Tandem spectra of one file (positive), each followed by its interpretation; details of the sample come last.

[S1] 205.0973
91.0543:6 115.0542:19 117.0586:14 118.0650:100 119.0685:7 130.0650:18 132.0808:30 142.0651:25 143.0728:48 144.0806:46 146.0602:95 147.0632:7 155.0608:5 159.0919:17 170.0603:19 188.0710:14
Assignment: Putatively Tryptophan (C11H12N2O2, [M+H]+): NC(Cc1c[nH]c2ccccc12)C(=O)O. Belongs to Indoles and derivatives. Eluted at 2.3 min.
Peaks:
- 91.0543 C7H7+ (C4H6N2O2 lost)
- 115.0542 C9H7+ (C2H6N2O2 lost)
- 118.0650 C8H8N+ (piece *c1c[nH]c2ccccc12)
- 130.0650 C9H8N+ indolylmethyl (quinolinium)
- 132.0808 C9H10N+ (piece *Cc1c[nH]c2ccccc12)
- 142.0651 C10H8N+ (CH5NO2 lost)
- 143.0728 C10H9N+•
- 144.0806 C10H10N+ (CH3NO2 lost)
- 146.0602 C9H8NO+ (C2H5NO lost)
- 159.0919 C10H11N2+ tryptophan immonium
- 170.0603 C11H8NO+ (H2O + NH3 lost)
- 188.0710 C11H10NO2+ (NH3 lost)

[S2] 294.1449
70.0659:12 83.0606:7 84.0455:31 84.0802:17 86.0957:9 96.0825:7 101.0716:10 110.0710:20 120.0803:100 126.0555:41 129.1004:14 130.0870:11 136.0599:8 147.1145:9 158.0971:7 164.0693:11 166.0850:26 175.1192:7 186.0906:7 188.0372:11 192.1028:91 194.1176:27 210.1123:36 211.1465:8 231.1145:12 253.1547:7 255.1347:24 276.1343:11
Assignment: C14H20N3O4+; most likely C14H19N3O4 as [M+H]+. No structure assigned. (p = 0.94). Eluted at 2.4 min.
Peaks:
- 70.0659 C4H8N+
- 83.0606 C4H7N2+
- 84.0802 C5H10N+
- 86.0957 C5H12N+
- 101.0716 C4H9N2O+ (C10H11NO3 lost)
- 110.0710 C5H8N3+ (C9H12O4 lost)
- 126.0555 C6H8NO2+ (C8H12N2O2 lost)
- 130.0870 C6H12NO2+ (C8H8N2O2 lost)
- 136.0599 C4H10NO4+ (C10H10N2 lost)
- 158.0971 C11H12N+ (C3H8N2O4 lost)
- 186.0906 C12H12NO+ (C2H8N2O3 lost)
- 192.1028 C11H14NO2+ (C3H6N2O2 lost)
- 194.1176 C11H16NO2+ (C3H4N2O2 lost)
- 210.1123 C11H16NO3+ (C3H4N2O lost)
- 255.1347 C12H19N2O4+ (C2HN lost)
- 276.1343 C14H18N3O3+ (H2O lost)
Structure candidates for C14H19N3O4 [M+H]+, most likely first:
- Gln-Phe, NC(=O)CCC(N)C(=O)NC(Cc1ccccc1)C(=O)O, p=0.22
- something else, p=0.78

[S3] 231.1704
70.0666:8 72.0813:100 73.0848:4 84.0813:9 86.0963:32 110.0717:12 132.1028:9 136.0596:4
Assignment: C11H23N2O3+; most likely C11H22N2O3 as [M+H]+. No structure assigned. Class: Carboxylic acids and derivatives. (p = 0.94). Eluted at 2.4 min.
Peaks:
- 72.0813 C4H10N+ (C7H13NO3 lost)
- 84.0813 C5H10N+ (C6H13NO3 lost)
- 86.0963 C5H12N+ (C6H11NO3 lost)
- 132.1028 C6H14NO2+ (C5H9NO lost)

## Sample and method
Source: Mus musculus
Acquired on: maXis
Preparation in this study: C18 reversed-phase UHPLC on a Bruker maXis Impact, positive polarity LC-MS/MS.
Study design: Mouse samples analysed by C18 reversed-phase LC-MS/MS in 96-well plate format as part of a SEED project.
Run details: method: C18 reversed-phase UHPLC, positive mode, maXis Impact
Data set: SEED - select analysis files
